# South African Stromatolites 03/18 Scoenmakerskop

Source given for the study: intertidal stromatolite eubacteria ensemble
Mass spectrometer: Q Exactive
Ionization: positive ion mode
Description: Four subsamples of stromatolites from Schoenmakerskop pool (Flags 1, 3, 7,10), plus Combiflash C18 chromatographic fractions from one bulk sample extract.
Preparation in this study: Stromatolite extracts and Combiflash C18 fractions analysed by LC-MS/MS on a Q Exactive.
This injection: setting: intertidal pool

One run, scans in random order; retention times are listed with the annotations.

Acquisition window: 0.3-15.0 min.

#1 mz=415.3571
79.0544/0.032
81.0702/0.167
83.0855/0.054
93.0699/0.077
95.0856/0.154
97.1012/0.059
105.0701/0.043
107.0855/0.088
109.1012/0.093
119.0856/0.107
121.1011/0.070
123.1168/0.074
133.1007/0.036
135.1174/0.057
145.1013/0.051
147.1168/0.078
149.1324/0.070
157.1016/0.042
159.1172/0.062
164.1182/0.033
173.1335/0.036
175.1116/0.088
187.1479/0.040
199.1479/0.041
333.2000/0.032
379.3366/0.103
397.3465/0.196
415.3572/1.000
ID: Likely formula C28H46O2 ([M+H]+, ion C28H47O2+). Estimated probability 0.82. Retention time: 532 s.
Assigned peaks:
415.3572 = precursor
397.3465 = C28H45O+ loss of H2O
379.3366 = C28H43+ loss of 2 H2O
199.1479 = C15H19+
187.1479 = C14H19+
175.1116 = C12H15O+
173.1335 = C13H17+
159.1172 = C12H15+
157.1016 = C12H13+
149.1324 = C11H17+
147.1168 = C11H15+
145.1013 = C11H13+
135.1174 = C10H15+
133.1007 = C10H13+
123.1168 = C9H15+
121.1011 = C9H13+
119.0856 = C9H11+
109.1012 = C8H13+
107.0855 = C8H11+
105.0701 = C8H9+
97.1012 = C7H13+
95.0856 = C7H11+
93.0699 = C7H9+
83.0855 = C6H11+
81.0702 = C6H9+
79.0544 = C6H7+
Structure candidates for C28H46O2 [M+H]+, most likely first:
7-Ketocampesterol, CC(C)C(C)CCC(C)C1CCC2C3C(=O)C=C4CC(O)CCC4(C)C3CCC12C: 0.12
CC(C)C(C)CCC(C)C1CCC2C3C(C=O)=C4CC(O)CCC4(C)C3CCC12C: 0.10
5a-Campestan-3,6-dion, CC(C)C(C)CCC(C)C1CCC2C3CC(=O)C4CC(=O)CCC4(C)C3CCC12C: 0.04
CCC(CCCC1CCC2C3C(=O)C=C4CC(O)CCC4(C)C3CCC12C)C(C)C: 0.04
CC(CCCC(C)(C)C)C1CCC2C3C(=O)C=C4CC(O)CCC4(C)C3CCC12C: 0.03
none of these: 0.67

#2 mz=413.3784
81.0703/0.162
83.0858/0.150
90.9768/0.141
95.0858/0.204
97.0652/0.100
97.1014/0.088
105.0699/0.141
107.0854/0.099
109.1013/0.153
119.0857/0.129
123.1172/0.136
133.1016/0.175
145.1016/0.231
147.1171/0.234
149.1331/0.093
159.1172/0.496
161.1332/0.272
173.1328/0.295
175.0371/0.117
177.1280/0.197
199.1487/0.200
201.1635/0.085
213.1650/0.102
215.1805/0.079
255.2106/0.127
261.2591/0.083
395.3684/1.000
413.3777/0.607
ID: Composition C29H49O+; not identified further. Estimated probability 1.00. Retention time: 581 s.
Assigned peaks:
413.3777 = precursor
395.3684 = C29H47+ loss of H2O
261.2591 = C19H33+ loss of C10H16O
255.2106 = C19H27+ loss of C10H22O
215.1805 = C16H23+ loss of C13H26O
213.1650 = C16H21+
201.1635 = C15H21+
199.1487 = C15H19+
177.1280 = C12H17O+
173.1328 = C13H17+
161.1332 = C12H17+
159.1172 = C12H15+
149.1331 = C11H17+
147.1171 = C11H15+
145.1016 = C11H13+
133.1016 = C10H13+
123.1172 = C9H15+
119.0857 = C9H11+
109.1013 = C8H13+
107.0854 = C8H11+
105.0699 = C8H9+
97.1014 = C7H13+
97.0652 = C6H9O+
95.0858 = C7H11+
83.0858 = C6H11+
81.0703 = C6H9+

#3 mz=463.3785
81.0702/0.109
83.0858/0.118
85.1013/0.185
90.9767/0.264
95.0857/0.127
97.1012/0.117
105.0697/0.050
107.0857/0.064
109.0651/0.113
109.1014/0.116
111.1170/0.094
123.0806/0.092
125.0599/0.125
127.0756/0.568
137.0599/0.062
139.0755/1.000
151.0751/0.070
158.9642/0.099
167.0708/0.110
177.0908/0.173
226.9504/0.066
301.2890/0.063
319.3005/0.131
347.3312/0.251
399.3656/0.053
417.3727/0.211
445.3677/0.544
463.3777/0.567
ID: Composition C29H51O4+; not identified further. Estimated probability 0.99. Retention time: 561 s.
Assigned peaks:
463.3777 = precursor
445.3677 = C29H49O3+ loss of H2O
417.3727 = C28H49O2+ loss of CH2O2
347.3312 = C24H43O+ loss of C5H8O3
319.3005 = C22H39O+ loss of C7H12O3
301.2890 = C22H37+ loss of C7H14O4
177.0908 = C11H13O2+
167.0708 = C9H11O3+
151.0751 = C9H11O2+
139.0755 = C8H11O2+
137.0599 = C8H9O2+
127.0756 = C7H11O2+
125.0599 = C7H9O2+
123.0806 = C8H11O+
111.1170 = C8H15+
109.1014 = C8H13+
109.0651 = C7H9O+
107.0857 = C8H11+
105.0697 = C8H9+
97.1012 = C7H13+
95.0857 = C7H11+
85.1013 = C6H13+
83.0858 = C6H11+
81.0702 = C6H9+

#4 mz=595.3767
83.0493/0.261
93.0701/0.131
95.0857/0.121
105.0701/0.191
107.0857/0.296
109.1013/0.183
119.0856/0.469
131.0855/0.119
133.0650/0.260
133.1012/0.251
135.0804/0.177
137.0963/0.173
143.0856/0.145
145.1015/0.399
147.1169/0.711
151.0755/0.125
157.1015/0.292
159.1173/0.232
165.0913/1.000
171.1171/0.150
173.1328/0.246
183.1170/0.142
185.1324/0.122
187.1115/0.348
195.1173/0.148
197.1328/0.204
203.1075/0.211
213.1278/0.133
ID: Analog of Astaxanthin (CC(C=CC=C(C)C=CC1C(C)C(=O)C(=O)CC1(C)C)=CC=CC=C(C)C=CC=C(C)C=CC1C(C)C(=O)C(=O)CC1(C)C); mass difference -2.0157, -H2. 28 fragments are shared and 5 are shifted. So [M+H]+ of C40H50O4. Treat the relationship as a lead only. Retention time: 517 s.
Assigned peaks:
197.1328 = C15H17+
195.1173 = C15H15+
187.1115 = C13H15O+
185.1324 = C14H17+
183.1170 = C14H15+
173.1328 = C13H17+
171.1171 = C13H15+
159.1173 = C12H15+
157.1015 = C12H13+
147.1169 = C11H15+
145.1015 = C11H13+
143.0856 = C11H11+
137.0963 = C9H13O+
135.0804 = C9H11O+
133.1012 = C10H13+
133.0650 = C9H9O+
131.0855 = C10H11+
119.0856 = C9H11+
109.1013 = C8H13+
107.0857 = C8H11+
105.0701 = C8H9+
95.0857 = C7H11+
93.0701 = C7H9+

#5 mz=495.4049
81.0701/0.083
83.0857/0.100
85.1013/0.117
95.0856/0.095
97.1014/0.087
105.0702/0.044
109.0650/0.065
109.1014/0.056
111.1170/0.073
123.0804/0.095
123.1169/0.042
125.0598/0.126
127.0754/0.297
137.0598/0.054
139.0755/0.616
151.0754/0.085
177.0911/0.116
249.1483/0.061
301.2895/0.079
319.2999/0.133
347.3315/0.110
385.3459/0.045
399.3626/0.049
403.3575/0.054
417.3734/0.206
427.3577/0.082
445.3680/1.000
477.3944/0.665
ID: Composition C30H55O5+; not identified further. Estimated probability 0.99. Retention time: 529 s.
Assigned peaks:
477.3944 = C30H53O4+ loss of H2O
445.3680 = C29H49O3+ loss of CH6O2
427.3577 = C29H47O2+ loss of CH8O3
417.3734 = C28H49O2+ loss of C2H6O3
403.3575 = C27H47O2+ loss of C3H8O3
399.3626 = C28H47O+ loss of C2H8O4
385.3459 = C27H45O+ loss of C3H10O4
347.3315 = C24H43O+ loss of C6H12O4
319.2999 = C22H39O+ loss of C8H16O4
301.2895 = C22H37+ loss of C8H18O5
249.1483 = C15H21O3+
177.0911 = C11H13O2+
151.0754 = C9H11O2+
139.0755 = C8H11O2+
137.0598 = C8H9O2+
127.0754 = C7H11O2+
125.0598 = C7H9O2+
123.1169 = C9H15+
123.0804 = C8H11O+
111.1170 = C8H15+
109.1014 = C8H13+
109.0650 = C7H9O+
105.0702 = C8H9+
97.1014 = C7H13+
95.0856 = C7H11+
85.1013 = C6H13+
83.0857 = C6H11+
81.0701 = C6H9+

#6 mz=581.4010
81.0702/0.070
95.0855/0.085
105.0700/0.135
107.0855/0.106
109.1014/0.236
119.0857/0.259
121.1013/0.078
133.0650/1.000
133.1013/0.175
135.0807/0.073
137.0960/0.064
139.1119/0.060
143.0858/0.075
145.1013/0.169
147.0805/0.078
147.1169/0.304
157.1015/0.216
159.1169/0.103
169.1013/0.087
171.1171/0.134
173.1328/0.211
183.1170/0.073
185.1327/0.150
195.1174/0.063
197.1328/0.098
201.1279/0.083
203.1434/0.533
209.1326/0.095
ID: Likely formula C40H52O3 ([M+H]+, ion C40H53O3+). Likely class: Prenol lipids. Estimated probability 0.96. Retention time: 550 s.
Assigned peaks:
209.1326 = C16H17+
203.1434 = C14H19O+
201.1279 = C14H17O+
197.1328 = C15H17+
195.1174 = C15H15+
185.1327 = C14H17+
183.1170 = C14H15+
173.1328 = C13H17+
171.1171 = C13H15+
169.1013 = C13H13+
159.1169 = C12H15+
157.1015 = C12H13+
147.1169 = C11H15+
147.0805 = C10H11O+
145.1013 = C11H13+
143.0858 = C11H11+
139.1119 = C9H15O+
137.0960 = C9H13O+
135.0807 = C9H11O+
133.1013 = C10H13+
133.0650 = C9H9O+
121.1013 = C9H13+
119.0857 = C9H11+
109.1014 = C8H13+
107.0855 = C8H11+
105.0700 = C8H9+
95.0855 = C7H11+
81.0702 = C6H9+
Structure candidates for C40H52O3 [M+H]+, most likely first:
Phoenicoxanthin, CC(C=CC=C(C)C=CC1=C(C)C(=O)CCC1(C)C)=CC=CC=C(C)C=CC=C(C)C=CC1=C(C)C(=O)C(O)CC1(C)C: 0.15
none of these: 0.85

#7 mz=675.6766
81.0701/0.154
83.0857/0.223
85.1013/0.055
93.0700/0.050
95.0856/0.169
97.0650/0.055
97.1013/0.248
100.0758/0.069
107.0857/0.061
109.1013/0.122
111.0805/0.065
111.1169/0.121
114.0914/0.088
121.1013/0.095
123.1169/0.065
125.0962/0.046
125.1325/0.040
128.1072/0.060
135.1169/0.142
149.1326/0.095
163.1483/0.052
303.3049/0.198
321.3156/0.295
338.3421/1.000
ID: Composition C44H87N2O2+; not identified further. Estimated probability 0.99. Retention time: 546 s.
Assigned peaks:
338.3421 = C22H44NO+
321.3156 = C22H41O+
303.3049 = C22H39+
163.1483 = C12H19+
149.1326 = C11H17+
135.1169 = C10H15+
128.1072 = C7H14NO+
125.1325 = C9H17+
125.0962 = C8H13O+
123.1169 = C9H15+
121.1013 = C9H13+
114.0914 = C6H12NO+
111.1169 = C8H15+
111.0805 = C7H11O+
109.1013 = C8H13+
107.0857 = C8H11+
100.0758 = C5H10NO+
97.1013 = C7H13+
97.0650 = C6H9O+
95.0856 = C7H11+
93.0700 = C7H9+
85.1013 = C6H13+
83.0857 = C6H11+
81.0701 = C6H9+

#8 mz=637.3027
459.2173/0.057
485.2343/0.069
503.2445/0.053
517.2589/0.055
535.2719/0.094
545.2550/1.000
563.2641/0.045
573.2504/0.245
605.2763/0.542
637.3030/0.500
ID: Likely formula C37H40N4O6 ([M+H]+, ion C37H41N4O6+). Estimated probability 0.99. Retention time: 524 s.
Assigned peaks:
637.3030 = precursor
605.2763 = C36H37N4O5+ loss of CH4O
573.2504 = C35H33N4O4+ loss of C2H8O2
563.2641 = C34H35N4O4+ loss of C3H6O2
545.2550 = C34H33N4O3+ loss of C3H8O3
535.2719 = C33H35N4O3+ loss of C4H6O3
Structure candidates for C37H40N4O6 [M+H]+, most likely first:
C=Cc1c(C)c2cc3nc(c(CC(=O)OC)c4nc(cc5[nH]c(cc1[nH]2)c(C)c5CC)C(C)=C4C(=O)OC)C(=CCC(=O)OC)C3C: 0.26
C=Cc1c(C)c2cc3nc(c(CCC(=O)OC)c4nc(cc5[nH]c(cc1[nH]2)c(C)c5CC)C(C)=C4C(=O)OC)C(CCC(=O)O)=C3C: 0.03
none of these: 0.71

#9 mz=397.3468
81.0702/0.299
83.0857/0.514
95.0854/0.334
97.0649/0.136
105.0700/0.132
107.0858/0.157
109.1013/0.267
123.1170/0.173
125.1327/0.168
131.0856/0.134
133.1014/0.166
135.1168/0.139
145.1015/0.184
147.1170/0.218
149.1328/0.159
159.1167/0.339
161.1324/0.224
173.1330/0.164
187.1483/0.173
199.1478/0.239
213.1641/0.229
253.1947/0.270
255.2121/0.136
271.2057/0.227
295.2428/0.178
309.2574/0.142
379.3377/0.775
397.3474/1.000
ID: Composition C28H45O+; not identified further. Likely class: Steroids and steroid derivatives. Estimated probability 1.00. Retention time: 526 s.
Assigned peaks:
397.3474 = precursor
379.3377 = C28H43+ loss of H2O
309.2574 = C23H33+ loss of C5H12O
295.2428 = C22H31+ loss of C6H14O
271.2057 = C19H27O+ loss of C9H18
255.2121 = C19H27+ loss of C9H18O
253.1947 = C19H25+ loss of C9H20O
213.1641 = C16H21+ loss of C12H24O
199.1478 = C15H19+ loss of C13H26O
187.1483 = C14H19+
173.1330 = C13H17+
161.1324 = C12H17+
159.1167 = C12H15+
149.1328 = C11H17+
147.1170 = C11H15+
145.1015 = C11H13+
135.1168 = C10H15+
133.1014 = C10H13+
131.0856 = C10H11+
125.1327 = C9H17+
123.1170 = C9H15+
109.1013 = C8H13+
107.0858 = C8H11+
105.0700 = C8H9+
97.0649 = C6H9O+
95.0854 = C7H11+
83.0857 = C6H11+
81.0702 = C6H9+
Structure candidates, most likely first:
CC(C)=C(C)CCC(C)C1CCC2C3=CC=C4CC(O)CCC4(C)C3CCC21C as [M+H]+: 0.17
CC(CCC(C)C(C)(C)O)C1CCC2C3=CC=C4CC(O)CCC4(C)C3CCC21C as [M+H-H2O]+: 0.09
none of these: 0.74

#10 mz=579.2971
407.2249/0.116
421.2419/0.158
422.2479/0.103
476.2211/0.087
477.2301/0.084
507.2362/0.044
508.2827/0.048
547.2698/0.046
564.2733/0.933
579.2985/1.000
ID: Likely formula C35H38N4O4 ([M+H]+, ion C35H39N4O4+). Estimated probability 0.94. Retention time: 563 s.
Assigned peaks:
579.2985 = precursor
564.2733 = C34H36N4O4+•
547.2698 = C34H35N4O3+ loss of CH4O
477.2301 = C30H29N4O2+ loss of C5H10O2
422.2479 = C30H32NO+ loss of C5H7N3O3
421.2419 = C30H31NO+•
Structure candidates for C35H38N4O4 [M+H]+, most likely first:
CCC1=C(C)C2=NC1=CC1=C(C)C3=C(O)CC(=C4NC(=C(C)C5=NC(=C2)C(C(C)=O)=C5C)C(C)C4CCC(=O)OC)C3=N1: 0.13
CCC(O)=C1C2=NC(=C1C)C=C1NC(=C3CC(=O)C4=C(C)C(=CC5=NC(=C2)C(C)=C5CC)N=C34)C(CCC(=O)OC)C1C: 0.06
none of these: 0.81

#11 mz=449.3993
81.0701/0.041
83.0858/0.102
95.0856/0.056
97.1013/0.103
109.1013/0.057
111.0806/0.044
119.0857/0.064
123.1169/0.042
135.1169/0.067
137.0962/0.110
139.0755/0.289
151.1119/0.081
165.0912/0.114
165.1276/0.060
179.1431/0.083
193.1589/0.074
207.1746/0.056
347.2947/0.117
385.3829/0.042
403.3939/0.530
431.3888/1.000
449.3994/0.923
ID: Composition C29H53O3+; not identified further. Estimated probability 0.91. Retention time: 572 s.
Assigned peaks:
449.3994 = precursor
431.3888 = C29H51O2+ loss of H2O
403.3939 = C28H51O+ loss of CH2O2
385.3829 = C28H49+ loss of CH2O2 + H2O
347.2947 = C23H39O2+ loss of C6H14O
207.1746 = C14H23O+
193.1589 = C13H21O+
179.1431 = C12H19O+
165.1276 = C11H17O+
165.0912 = C10H13O2+
151.1119 = C10H15O+
139.0755 = C8H11O2+
137.0962 = C9H13O+
135.1169 = C10H15+
123.1169 = C9H15+
119.0857 = C9H11+
111.0806 = C7H11O+
109.1013 = C8H13+
97.1013 = C7H13+
95.0856 = C7H11+
83.0858 = C6H11+
81.0701 = C6H9+

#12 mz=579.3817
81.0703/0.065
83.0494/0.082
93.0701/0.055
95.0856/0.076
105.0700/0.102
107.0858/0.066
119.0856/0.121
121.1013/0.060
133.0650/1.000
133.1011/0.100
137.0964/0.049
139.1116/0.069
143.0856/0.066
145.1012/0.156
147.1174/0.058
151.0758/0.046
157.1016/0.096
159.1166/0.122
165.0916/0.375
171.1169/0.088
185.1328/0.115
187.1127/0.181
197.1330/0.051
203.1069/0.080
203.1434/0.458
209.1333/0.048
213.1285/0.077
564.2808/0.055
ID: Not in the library, but it fragments like Canthaxanthin (Euglenanone) (CC(C=CC=C(C)C=CC1=C(C)C(=O)CCC1(C)C)=CC=CC=C(C)C=CC=C(C)C=CC1=C(C)C(=O)CCC1(C)C) offset by +13.9793 = +O -H2. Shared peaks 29, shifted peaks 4. Ion C40H51O3+, neutral C40H50O3. Likely change: CH2 oxidized to a carbonyl. The scaffold is a hypothesis. Retention time: 565 s.
Assigned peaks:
213.1285 = C15H17O+
209.1333 = C16H17+
203.1434 = C14H19O+
197.1330 = C15H17+
187.1127 = C13H15O+
185.1328 = C14H17+
171.1169 = C13H15+
159.1166 = C12H15+
157.1016 = C12H13+
151.0758 = C9H11O2+
147.1174 = C11H15+
145.1012 = C11H13+
143.0856 = C11H11+
139.1116 = C9H15O+
137.0964 = C9H13O+
133.1011 = C10H13+
133.0650 = C9H9O+
121.1013 = C9H13+
119.0856 = C9H11+
107.0858 = C8H11+
105.0700 = C8H9+
95.0856 = C7H11+
93.0701 = C7H9+
83.0494 = C5H7O+
81.0703 = C6H9+

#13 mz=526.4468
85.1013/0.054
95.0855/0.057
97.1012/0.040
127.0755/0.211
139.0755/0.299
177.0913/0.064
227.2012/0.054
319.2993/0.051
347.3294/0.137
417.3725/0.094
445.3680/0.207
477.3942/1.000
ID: Likely formula C31H56O5 ([M+NH4]+, ion C31H60NO5+). Estimated probability 0.98. Retention time: 535 s.
Assigned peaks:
477.3942 = C30H53O4+ loss of CH7NO
445.3680 = C29H49O3+ loss of C2H11NO2
417.3725 = C28H49O2+ loss of C3H11NO3
319.2993 = C22H39O+
227.2012 = C14H27O2+
177.0913 = C11H13O2+
139.0755 = C8H11O2+
127.0755 = C7H11O2+
97.1012 = C7H13+
95.0855 = C7H11+
85.1013 = C6H13+

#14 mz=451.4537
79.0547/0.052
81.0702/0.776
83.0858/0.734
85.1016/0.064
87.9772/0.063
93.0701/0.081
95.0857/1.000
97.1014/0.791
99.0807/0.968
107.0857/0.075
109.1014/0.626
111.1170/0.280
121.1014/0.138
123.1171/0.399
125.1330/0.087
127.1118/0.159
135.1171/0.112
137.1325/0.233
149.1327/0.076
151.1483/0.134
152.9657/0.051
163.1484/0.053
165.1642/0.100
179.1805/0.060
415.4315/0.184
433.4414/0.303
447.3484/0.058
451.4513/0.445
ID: Composition C30H59O2+; not identified further. Estimated probability 0.99. Retention time: 590 s.
Assigned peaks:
451.4513 = precursor
433.4414 = C30H57O+ loss of H2O
415.4315 = C30H55+ loss of 2 H2O
179.1805 = C13H23+
165.1642 = C12H21+
163.1484 = C12H19+
151.1483 = C11H19+
149.1327 = C11H17+
137.1325 = C10H17+
135.1171 = C10H15+
127.1118 = C8H15O+
125.1330 = C9H17+
123.1171 = C9H15+
121.1014 = C9H13+
111.1170 = C8H15+
109.1014 = C8H13+
107.0857 = C8H11+
99.0807 = C6H11O+
97.1014 = C7H13+
95.0857 = C7H11+
93.0701 = C7H9+
85.1016 = C6H13+
83.0858 = C6H11+
81.0702 = C6H9+
79.0547 = C6H7+
Structure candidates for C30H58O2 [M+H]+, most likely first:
CCCCCC(=O)CCCCCCCCCCCCCCCCCCC(=O)CCCCC (in silico): 0.06
none of these: 0.94

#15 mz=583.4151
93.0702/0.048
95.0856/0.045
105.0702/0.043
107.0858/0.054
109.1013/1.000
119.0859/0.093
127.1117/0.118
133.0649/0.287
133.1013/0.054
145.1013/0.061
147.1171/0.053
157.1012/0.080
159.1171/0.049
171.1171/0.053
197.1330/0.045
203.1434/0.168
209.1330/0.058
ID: Composition C40H55O3+; not identified further. Estimated probability 1.00. Retention time: 542 s.
Assigned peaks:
209.1330 = C16H17+
203.1434 = C14H19O+
197.1330 = C15H17+
171.1171 = C13H15+
159.1171 = C12H15+
157.1012 = C12H13+
147.1171 = C11H15+
145.1013 = C11H13+
133.1013 = C10H13+
133.0649 = C9H9O+
127.1117 = C8H15O+
119.0859 = C9H11+
109.1013 = C8H13+
107.0858 = C8H11+
105.0702 = C8H9+
95.0856 = C7H11+
93.0702 = C7H9+

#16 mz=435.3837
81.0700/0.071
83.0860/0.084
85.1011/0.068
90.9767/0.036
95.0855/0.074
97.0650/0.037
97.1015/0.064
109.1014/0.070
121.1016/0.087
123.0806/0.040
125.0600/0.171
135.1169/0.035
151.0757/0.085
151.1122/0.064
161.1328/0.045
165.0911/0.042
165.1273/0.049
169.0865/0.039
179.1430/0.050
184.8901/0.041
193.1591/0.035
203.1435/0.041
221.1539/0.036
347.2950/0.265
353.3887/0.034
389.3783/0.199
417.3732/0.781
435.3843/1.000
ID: Formula only (level 4): C28H50O3, [M+H]+. Retention time: 558 s.
Assigned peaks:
435.3843 = precursor
417.3732 = C28H49O2+ loss of H2O
389.3783 = C27H49O+ loss of CH2O2
347.2950 = C23H39O2+ loss of C5H12O
221.1539 = C14H21O2+
203.1435 = C14H19O+
193.1591 = C13H21O+
179.1430 = C12H19O+
169.0865 = C9H13O3+
165.1273 = C11H17O+
165.0911 = C10H13O2+
161.1328 = C12H17+
151.1122 = C10H15O+
151.0757 = C9H11O2+
135.1169 = C10H15+
125.0600 = C7H9O2+
123.0806 = C8H11O+
121.1016 = C9H13+
109.1014 = C8H13+
97.1015 = C7H13+
97.0650 = C6H9O+
95.0855 = C7H11+
85.1011 = C6H13+
83.0860 = C6H11+
81.0700 = C6H9+

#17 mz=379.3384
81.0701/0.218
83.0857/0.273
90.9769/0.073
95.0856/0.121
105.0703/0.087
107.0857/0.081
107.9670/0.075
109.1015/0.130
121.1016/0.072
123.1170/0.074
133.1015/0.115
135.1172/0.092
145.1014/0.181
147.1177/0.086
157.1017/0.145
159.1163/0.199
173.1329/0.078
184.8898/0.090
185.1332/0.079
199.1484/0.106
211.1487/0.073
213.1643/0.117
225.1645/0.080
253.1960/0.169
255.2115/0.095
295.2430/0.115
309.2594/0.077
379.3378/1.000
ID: Composition C28H43+; not identified further. Estimated probability 0.92. Retention time: 528 s.
Assigned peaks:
379.3378 = precursor
309.2594 = C23H33+ loss of C5H10
295.2430 = C22H31+ loss of C6H12
255.2115 = C19H27+ loss of C9H16
253.1960 = C19H25+ loss of C9H18
225.1645 = C17H21+ loss of C11H22
213.1643 = C16H21+ loss of C12H22
211.1487 = C16H19+ loss of C12H24
199.1484 = C15H19+ loss of C13H24
185.1332 = C14H17+ loss of C14H26
173.1329 = C13H17+
159.1163 = C12H15+
157.1017 = C12H13+
147.1177 = C11H15+
145.1014 = C11H13+
135.1172 = C10H15+
133.1015 = C10H13+
123.1170 = C9H15+
121.1016 = C9H13+
109.1015 = C8H13+
107.0857 = C8H11+
105.0703 = C8H9+
95.0856 = C7H11+
83.0857 = C6H11+
81.0701 = C6H9+

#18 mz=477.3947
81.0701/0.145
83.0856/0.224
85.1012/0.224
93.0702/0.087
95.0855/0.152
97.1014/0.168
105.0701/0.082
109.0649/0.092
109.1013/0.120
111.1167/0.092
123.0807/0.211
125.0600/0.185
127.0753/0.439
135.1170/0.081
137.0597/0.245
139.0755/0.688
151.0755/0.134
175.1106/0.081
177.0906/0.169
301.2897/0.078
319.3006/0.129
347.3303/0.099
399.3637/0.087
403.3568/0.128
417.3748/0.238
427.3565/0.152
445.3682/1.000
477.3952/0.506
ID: Composition C30H53O4+; not identified further. Estimated probability 0.99. Retention time: 526 s.
Assigned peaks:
477.3952 = precursor
445.3682 = C29H49O3+ loss of CH4O
427.3565 = C29H47O2+ loss of CH6O2
417.3748 = C28H49O2+ loss of C2H4O2
403.3568 = C27H47O2+ loss of C3H6O2
399.3637 = C28H47O+ loss of C2H6O3
347.3303 = C24H43O+ loss of C6H10O3
319.3006 = C22H39O+ loss of C8H14O3
301.2897 = C22H37+ loss of C8H16O4
177.0906 = C11H13O2+
151.0755 = C9H11O2+
139.0755 = C8H11O2+
137.0597 = C8H9O2+
135.1170 = C10H15+
127.0753 = C7H11O2+
125.0600 = C7H9O2+
123.0807 = C8H11O+
111.1167 = C8H15+
109.1013 = C8H13+
109.0649 = C7H9O+
105.0701 = C8H9+
97.1014 = C7H13+
95.0855 = C7H11+
93.0702 = C7H9+
85.1012 = C6H13+
83.0856 = C6H11+
81.0701 = C6H9+

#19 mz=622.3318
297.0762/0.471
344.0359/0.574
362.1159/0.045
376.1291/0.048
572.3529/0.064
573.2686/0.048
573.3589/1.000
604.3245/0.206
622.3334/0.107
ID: Formula C38H46F3NOS ([M+H]+), rings plus double bonds: 15. No structure assigned. Retention time: 522 s.
Assigned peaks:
622.3334 = precursor
604.3245 = C38H45F3NS+ loss of H2O
573.3589 = C38H46F3N+•
572.3529 = C38H45F3N+ loss of H2OS
362.1159 = C23H15F3N+
344.0359 = C18H9F3NOS+
297.0762 = C18H10F3N+•

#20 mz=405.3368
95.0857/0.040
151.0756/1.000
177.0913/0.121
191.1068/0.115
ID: Best ion formula, uncertain: C26H45O3+. Estimated probability 0.88. Retention time: 529 s.
Assigned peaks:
191.1068 = C12H15O2+
177.0913 = C11H13O2+
151.0756 = C9H11O2+
95.0857 = C7H11+
